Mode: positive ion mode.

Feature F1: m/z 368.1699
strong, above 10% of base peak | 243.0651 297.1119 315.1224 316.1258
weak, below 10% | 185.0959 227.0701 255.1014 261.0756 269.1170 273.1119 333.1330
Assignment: The ion is C18H26NO7+. Elutes at 208 s.
Assigned peaks: 333.1330 = C18H21O6+ (H2O + NH3 lost) | 315.1224 = C18H19O5+ (2 H2O + NH3 lost) | 297.1119 = C18H17O4+ (H9NO3 lost) | 273.1119 = C16H17O4+ (C2H9NO3 lost) | 269.1170 = C17H17O3+ (CH9NO4 lost) | 255.1014 = C16H15O3+ | 185.0959 = C13H13O+

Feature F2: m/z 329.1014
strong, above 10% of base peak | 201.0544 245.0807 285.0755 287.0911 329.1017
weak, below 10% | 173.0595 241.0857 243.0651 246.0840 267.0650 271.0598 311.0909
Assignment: The ion is C18H17O6+. Elutes at 213 s.
Assigned peaks: 329.1017 = precursor | 311.0909 = C18H15O5+ (H2O lost) | 287.0911 = C16H15O5+ (C2H2O lost) | 285.0755 = C16H13O5+ (C2H4O lost) | 271.0598 = C15H11O5+ (C3H6O lost) | 267.0650 = C16H11O4+ (C2H6O2 lost) | 245.0807 = C14H13O4+ (C4H4O2 lost) | 243.0651 = C14H11O4+ (C4H6O2 lost) | 201.0544 = C12H9O3+

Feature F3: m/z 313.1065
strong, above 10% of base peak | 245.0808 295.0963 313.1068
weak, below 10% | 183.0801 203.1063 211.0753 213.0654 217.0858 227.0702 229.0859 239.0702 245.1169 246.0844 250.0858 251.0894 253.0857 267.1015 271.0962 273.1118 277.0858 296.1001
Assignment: The ion is C18H17O5+. Elutes at 208 s.
Assigned peaks: 313.1068 = precursor | 295.0963 = C18H15O4+ (H2O lost) | 277.0858 = C18H13O3+ (2 H2O lost) | 267.1015 = C17H15O3+ (CH2O2 lost) | 253.0857 = C16H13O3+ (C2H4O2 lost) | 245.0808 = C14H13O4+ (C4H4O lost) | 239.0702 = C15H11O3+ (C3H6O2 lost) | 229.0859 = C14H13O3+ (C4H4O2 lost) | 227.0702 = C14H11O3+ (C4H6O2 lost) | 217.0858 = C13H13O3+ (C5H4O2 lost) | 211.0753 = C14H11O2+ | 183.0801 = C13H11O+

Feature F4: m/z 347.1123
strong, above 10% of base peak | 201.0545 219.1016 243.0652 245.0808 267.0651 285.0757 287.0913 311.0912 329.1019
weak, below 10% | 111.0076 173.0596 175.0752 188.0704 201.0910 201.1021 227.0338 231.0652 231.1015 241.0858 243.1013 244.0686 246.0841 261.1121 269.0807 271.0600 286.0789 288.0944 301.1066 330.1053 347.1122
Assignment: The ion is C18H19O7+. Elutes at 215 s.
Assigned peaks: 347.1122 = precursor | 329.1019 = C18H17O6+ (H2O lost) | 311.0912 = C18H15O5+ (2 H2O lost) | 301.1066 = C17H17O5+ (CH2O2 lost) | 287.0913 = C16H15O5+ (C2H4O2 lost) | 285.0757 = C16H13O5+ (C2H6O2 lost) | 269.0807 = C16H13O4+ (C2H6O3 lost) | 267.0651 = C16H11O4+ (C2H8O3 lost) | 261.1121 = C15H17O4+ (C3H2O3 lost) | 245.0808 = C14H13O4+ | 243.1013 = C15H15O3+ | 243.0652 = C14H11O4+ | 241.0858 = C15H13O3+ | 231.1015 = C14H15O3+ | 231.0652 = C13H11O4+ | 219.1016 = C13H15O3+ | 201.0545 = C12H9O3+ | 173.0596 = C11H9O2+ | 111.0076 = C5H3O3+

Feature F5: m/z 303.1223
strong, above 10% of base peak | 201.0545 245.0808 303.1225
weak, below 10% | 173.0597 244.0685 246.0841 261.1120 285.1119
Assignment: Ion C17H19O5+, likely [M+H]+ of C17H18O5; structure open. Elutes at 215 s.
Assigned peaks: 303.1225 = precursor | 285.1119 = C17H17O4+ (H2O lost) | 245.0808 = C14H13O4+ (C3H6O lost) | 201.0545 = C12H9O3+ | 173.0597 = C11H9O2+

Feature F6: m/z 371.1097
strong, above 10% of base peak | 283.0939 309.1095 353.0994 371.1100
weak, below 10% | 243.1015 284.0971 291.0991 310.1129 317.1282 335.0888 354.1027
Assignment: The ion is C18H20NaO7+. Elutes at 208 s.
Assigned peaks: 371.1100 = precursor | 353.0994 = C18H18NaO6+ (H2O lost) | 309.1095 = C17H18NaO4+ (CH2O3 lost) | 283.0939 = C15H16NaO4+ (C3H4O3 lost) | 243.1015 = C15H15O3+

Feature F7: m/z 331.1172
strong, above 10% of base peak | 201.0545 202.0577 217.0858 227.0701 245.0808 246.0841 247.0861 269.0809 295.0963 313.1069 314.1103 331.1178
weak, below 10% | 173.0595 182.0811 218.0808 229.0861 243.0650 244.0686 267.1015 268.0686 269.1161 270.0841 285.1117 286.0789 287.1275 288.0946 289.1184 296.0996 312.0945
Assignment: The ion is C18H19O6+. Elutes at 212 s.
Assigned peaks: 331.1178 = precursor | 313.1069 = C18H17O5+ (H2O lost) | 295.0963 = C18H15O4+ (2 H2O lost) | 287.1275 = C17H19O4+ (CO2 lost) | 285.1117 = C17H17O4+ (CH2O2 lost) | 269.0809 = C16H13O4+ (C2H6O2 lost) | 267.1015 = C17H15O3+ (CH2O2 + H2O lost) | 245.0808 = C14H13O4+ (C4H6O2 lost) | 243.0650 = C14H11O4+ (C4H8O2 lost) | 227.0701 = C14H11O3+ | 217.0858 = C13H13O3+ | 201.0545 = C12H9O3+

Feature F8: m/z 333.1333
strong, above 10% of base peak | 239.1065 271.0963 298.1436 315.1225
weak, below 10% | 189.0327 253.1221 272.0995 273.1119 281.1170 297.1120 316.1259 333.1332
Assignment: Ion formula probably C18H21O6+. Elutes at 216 s.
Assigned peaks: 333.1332 = precursor | 315.1225 = C18H19O5+ (H2O lost) | 297.1120 = C18H17O4+ (2 H2O lost) | 273.1119 = C16H17O4+ (C2H4O2 lost) | 271.0963 = C16H15O4+ (C2H6O2 lost) | 253.1221 = C17H17O2+ (CH4O4 lost) | 239.1065 = C16H15O2+ (C2H6O4 lost)

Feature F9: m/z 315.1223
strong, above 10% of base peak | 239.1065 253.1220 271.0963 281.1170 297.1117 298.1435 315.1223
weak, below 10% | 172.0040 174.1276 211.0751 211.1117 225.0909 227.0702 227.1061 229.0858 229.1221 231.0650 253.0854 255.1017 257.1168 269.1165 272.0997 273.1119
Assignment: The ion is C18H19O5+. Possibly an in-source product of F8. Elutes at 216 s.
Assigned peaks: 315.1223 = precursor | 297.1117 = C18H17O4+ (H2O lost) | 273.1119 = C16H17O4+ (C2H2O lost) | 271.0963 = C16H15O4+ (C2H4O lost) | 269.1165 = C17H17O3+ (CH2O2 lost) | 257.1168 = C16H17O3+ (C2H2O2 lost) | 255.1017 = C16H15O3+ (C2H4O2 lost) | 253.1220 = C17H17O2+ (CH2O3 lost) | 239.1065 = C16H15O2+ (C2H4O3 lost) | 231.0650 = C13H11O4+ (C5H8O lost) | 229.0858 = C14H13O3+ (C4H6O2 lost) | 227.1061 = C15H15O2+ (C3H4O3 lost) | 227.0702 = C14H11O3+ (C4H8O2 lost) | 211.1117 = C15H15O+ | 211.0751 = C14H11O2+

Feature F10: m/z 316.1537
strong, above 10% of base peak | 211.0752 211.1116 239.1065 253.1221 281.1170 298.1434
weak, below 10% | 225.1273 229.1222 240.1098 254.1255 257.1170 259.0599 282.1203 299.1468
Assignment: Ion C18H22NO4+, likely [M+H]+ of C18H21NO4; structure open. Elutes at 212 s.
Assigned peaks: 298.1434 = C18H20NO3+ (H2O lost) | 281.1170 = C18H17O3+ (H2O + NH3 lost) | 257.1170 = C16H17O3+ (C2H5NO lost) | 253.1221 = C17H17O2+ (CH5NO2 lost) | 239.1065 = C16H15O2+ (C2H7NO2 lost) | 211.1116 = C15H15O+ | 211.0752 = C14H11O2+

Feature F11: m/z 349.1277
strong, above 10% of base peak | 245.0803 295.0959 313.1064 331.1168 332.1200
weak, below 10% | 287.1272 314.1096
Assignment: Ion C18H21O7+, likely [M+H]+ of C18H20O7; structure open. Elutes at 207 s.
Assigned peaks: 331.1168 = C18H19O6+ (H2O lost) | 313.1064 = C18H17O5+ (2 H2O lost) | 295.0959 = C18H15O4+ (3 H2O lost) | 245.0803 = C14H13O4+
Possible structures for C18H20O7 [M+H]+ (probability): 0.10 15-O-desmethyl-(5Z)-7-oxozeaenol, CC1CC=CC(=O)C(O)C(O)CC=Cc2cc(O)cc(O)c2C(=O)O1 | 0.90 none of these

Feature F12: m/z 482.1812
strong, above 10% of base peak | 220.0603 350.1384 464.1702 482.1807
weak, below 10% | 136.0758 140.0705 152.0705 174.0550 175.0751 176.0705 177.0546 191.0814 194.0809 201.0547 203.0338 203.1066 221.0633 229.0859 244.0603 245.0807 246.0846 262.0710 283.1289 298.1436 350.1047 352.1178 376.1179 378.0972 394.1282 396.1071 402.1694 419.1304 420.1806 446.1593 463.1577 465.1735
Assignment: Formula only (level 4): ion C26H28NO8+; adduct uncertain. Elutes at 216 s.
Assigned peaks: 482.1807 = precursor | 464.1702 = C26H26NO7+ (H2O lost) | 446.1593 = C26H24NO6+ (2 H2O lost) | 420.1806 = C25H26NO5+ (CH2O3 lost) | 402.1694 = C25H24NO4+ (CH4O4 lost) | 396.1071 = C21H18NO7+ (C5H10O lost) | 394.1282 = C22H20NO6+ (C4H8O2 lost) | 378.0972 = C21H16NO6+ | 376.1179 = C22H18NO5+ | 352.1178 = C20H18NO5+ | 350.1384 = C21H20NO4+ | 298.1436 = C18H20NO3+ | 262.0710 = C13H12NO5+ | 245.0807 = C14H13O4+ | 244.0603 = C13H10NO4+ | 229.0859 = C14H13O3+ | 220.0603 = C11H10NO4+ | 203.1066 = C13H15O2+ | 203.0338 = C11H7O4+ | 201.0547 = C12H9O3+ | 194.0809 = C10H12NO3+ | 177.0546 = C10H9O3+ | 176.0705 = C10H10NO2+ | 175.0751 = C11H11O2+ | 174.0550 = C10H8NO2+ | 152.0705 = C8H10NO2+ | 140.0705 = C7H10NO2+ | 136.0758 = C8H10NO+

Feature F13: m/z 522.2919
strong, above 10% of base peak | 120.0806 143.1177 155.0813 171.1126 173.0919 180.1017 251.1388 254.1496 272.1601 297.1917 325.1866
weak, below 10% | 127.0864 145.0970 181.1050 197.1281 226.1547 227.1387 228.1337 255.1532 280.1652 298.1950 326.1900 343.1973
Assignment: Ion C25H40N5O7+, likely [M+H]+ of C25H39N5O7; structure open. Elutes at 211 s.
Assigned peaks: 343.1973 = C15H27N4O5+ | 325.1866 = C15H25N4O4+ | 280.1652 = C14H22N3O3+ | 272.1601 = C12H22N3O4+ | 254.1496 = C12H20N3O3+ | 251.1388 = C13H19N2O3+ | 228.1337 = C10H18N3O3+ | 227.1387 = C11H19N2O3+ | 226.1547 = C11H20N3O2+ | 197.1281 = C10H17N2O2+ | 180.1017 = C10H14NO2+ | 173.0919 = C7H13N2O3+ | 171.1126 = C8H15N2O2+ | 155.0813 = C7H11N2O2+ | 145.0970 = C6H13N2O2+ | 143.1177 = C7H15N2O+ | 120.0806 = C8H10N+

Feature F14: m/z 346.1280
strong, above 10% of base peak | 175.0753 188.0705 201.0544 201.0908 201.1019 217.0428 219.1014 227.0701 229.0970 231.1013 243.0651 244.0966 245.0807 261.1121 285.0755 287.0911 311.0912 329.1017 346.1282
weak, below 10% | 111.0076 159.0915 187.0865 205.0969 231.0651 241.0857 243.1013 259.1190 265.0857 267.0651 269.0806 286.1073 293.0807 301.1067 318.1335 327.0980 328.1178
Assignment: The ion is C18H20NO6+. Elutes at 213 s.
Assigned peaks: 346.1282 = precursor | 329.1017 = C18H17O6+ (NH3 lost) | 328.1178 = C18H18NO5+ (H2O lost) | 318.1335 = C17H20NO5+ (CO lost) | 311.0912 = C18H15O5+ (H2O + NH3 lost) | 301.1067 = C17H17O5+ (CH3NO lost) | 293.0807 = C18H13O4+ (2 H2O + NH3 lost) | 287.0911 = C16H15O5+ (C2H5NO lost) | 286.1073 = C16H16NO4+ (C2H4O2 lost) | 285.0755 = C16H13O5+ (C2H7NO lost) | 269.0806 = C16H13O4+ (C2H7NO2 lost) | 267.0651 = C16H11O4+ (C2H9NO2 lost) | 265.0857 = C17H13O3+ (CH7NO3 lost) | 261.1121 = C15H17O4+ (C3H3NO2 lost) | 259.1190 = C15H17NO3+• | 245.0807 = C14H13O4+ | 244.0966 = C14H14NO3+ | 243.1013 = C15H15O3+ | 243.0651 = C14H11O4+ | 241.0857 = C15H13O3+ | 231.1013 = C14H15O3+ | 231.0651 = C13H11O4+ | 227.0701 = C14H11O3+ | 219.1014 = C13H15O3+ | 201.0908 = C13H13O2+ | 201.0544 = C12H9O3+ | 188.0705 = C11H10NO2+ | 175.0753 = C11H11O2+ | 111.0076 = C5H3O3+

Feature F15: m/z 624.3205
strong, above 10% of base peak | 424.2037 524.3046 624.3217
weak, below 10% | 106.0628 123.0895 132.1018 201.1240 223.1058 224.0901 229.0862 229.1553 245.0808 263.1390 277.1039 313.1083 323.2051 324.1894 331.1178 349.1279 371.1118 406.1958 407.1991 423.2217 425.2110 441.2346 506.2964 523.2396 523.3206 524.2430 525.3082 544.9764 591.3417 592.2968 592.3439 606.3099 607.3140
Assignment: Ion C27H47N5NaO10+, likely [M+Na]+ of C27H47N5O10; structure open. Elutes at 207 s.
Assigned peaks: 624.3217 = precursor | 606.3099 = C27H45N5NaO9+ (H2O lost) | 592.2968 = C26H43N5NaO9+ (CH4O lost) | 524.3046 = C23H43N5NaO7+ | 523.2396 = C24H35N4O9+ | 349.1279 = C18H21O7+ | 324.1894 = C14H27N3NaO4+ | 313.1083 = C19H13N4O+ | 245.0808 = C14H13O4+ | 229.0862 = C14H13O3+ | 223.1058 = C9H16N2NaO3+ | 106.0628 = C5H9NNa+
Possible structures for C27H47N5O10 [M+Na]+ (probability): 0.46 O=C1CCC(=O)N(O)CCCCCNC(=O)CCC(=O)N(O)CCCCCOC(=O)CCC(=O)N(O)CCCCCN1 | 0.54 none of these

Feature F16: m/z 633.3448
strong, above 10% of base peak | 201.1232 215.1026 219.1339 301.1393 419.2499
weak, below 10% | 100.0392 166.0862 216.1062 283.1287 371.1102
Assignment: Ion C27H49N6O11+, likely [M+H]+ of C27H48N6O11; structure open. Class: Fatty Acyls. Elutes at 208 s.
Assigned peaks: 419.2499 = C18H35N4O7+ | 219.1339 = C9H19N2O4+ | 215.1026 = C9H15N2O4+ | 201.1232 = C9H17N2O3+
Possible structures for C27H48N6O11 [M+H]+ (probability): 0.14 O=C(O)CCC(=O)NCCCCCN(O)C(=O)CCC(=O)NCCCCCN(O)C(=O)CCC(=O)NCCCCC[N+](=O)[O-] (in silico) | 0.03 CC(=O)N(O)CCCNC(=O)CCC(=O)N(O)CCCCCNC(=O)CCC(=O)N(O)CCCCCNC(=O)CCC(=O)O (in silico) | 0.83 none of these

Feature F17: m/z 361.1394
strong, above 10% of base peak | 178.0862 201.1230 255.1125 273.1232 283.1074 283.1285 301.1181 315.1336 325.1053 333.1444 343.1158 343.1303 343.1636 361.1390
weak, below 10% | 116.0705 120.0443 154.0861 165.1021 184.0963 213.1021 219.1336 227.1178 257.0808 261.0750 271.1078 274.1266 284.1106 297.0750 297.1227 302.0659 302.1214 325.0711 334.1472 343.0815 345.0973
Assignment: Ion C18H21N2O6+, likely [M+H]+ of C18H20N2O6; structure open. Elutes at 209 s.
Assigned peaks: 361.1390 = precursor | 333.1444 = C17H21N2O5+ (CO lost) | 315.1336 = C17H19N2O4+ (CH2O2 lost) | 302.0659 = C15H12NO6+ (C3H9N lost) | 301.1181 = C16H17N2O4+ (C2H4O2 lost) | 297.1227 = C17H17N2O3+ (CH2O2 + H2O lost) | 297.0750 = C17H13O5+ (CH8N2O lost) | 283.1074 = C16H15N2O3+ (C2H6O3 lost) | 273.1232 = C15H17N2O3+ (C3H4O3 lost) | 271.1078 = C15H15N2O3+ (C3H6O3 lost) | 261.0750 = C14H13O5+ | 255.1125 = C15H15N2O2+ | 227.1178 = C14H15N2O+ | 178.0862 = C10H12NO2+ | 116.0705 = C5H10NO2+
Possible structures for C18H20N2O6 [M+H]+ (probability): 0.09 CC1=C(CCC(=O)O)C(=Cc2[nH]c(C=O)c(C)c2CCC(=O)O)NC1=O (in silico) | 0.03 Cc1c(-c2[nH]c(C=O)c(CCC(=O)O)c2C)[nH]c(C=O)c1CCC(=O)O (in silico) | 0.03 Cc1c(C=O)[nH]c(-c2[nH]c(C=O)c(C)c2CCC(=O)O)c1CCC(=O)O (in silico) | 0.85 none of these

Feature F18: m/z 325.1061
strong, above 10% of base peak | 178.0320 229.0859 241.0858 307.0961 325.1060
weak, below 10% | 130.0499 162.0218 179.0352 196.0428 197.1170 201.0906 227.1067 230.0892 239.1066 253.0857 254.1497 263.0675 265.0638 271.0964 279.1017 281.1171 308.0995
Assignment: The ion is C19H17O5+. Elutes at 216 s.
Assigned peaks: 325.1060 = precursor | 307.0961 = C19H15O4+ (H2O lost) | 281.1171 = C18H17O3+ (CO2 lost) | 279.1017 = C18H15O3+ (CH2O2 lost) | 271.0964 = C16H15O4+ (C3H2O lost) | 253.0857 = C16H13O3+ (C3H4O2 lost) | 241.0858 = C15H13O3+ (C4H4O2 lost) | 239.1066 = C16H15O2+ (C3H2O3 lost) | 229.0859 = C14H13O3+ (C5H4O2 lost)
Possible structures for C19H16O5 [M+H]+ (probability): 0.05 CC=CC=CC1=CC2=CC(=O)C3(C)OC(=O)C(C(C)=O)=C3C2=CO1 | 0.05 CCc1cc(=O)oc2c1c1c(c3oc(C)cc(=O)c32)C=C(C)CO1 | 0.90 none of these

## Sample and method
Sample origin: Streptomyces sp.
Instrument: Q Exactive
Extract: methanol
Medium: ISP-2 agar
Method: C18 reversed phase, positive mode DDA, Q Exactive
Time: 14 days
Material: culture extract
Title: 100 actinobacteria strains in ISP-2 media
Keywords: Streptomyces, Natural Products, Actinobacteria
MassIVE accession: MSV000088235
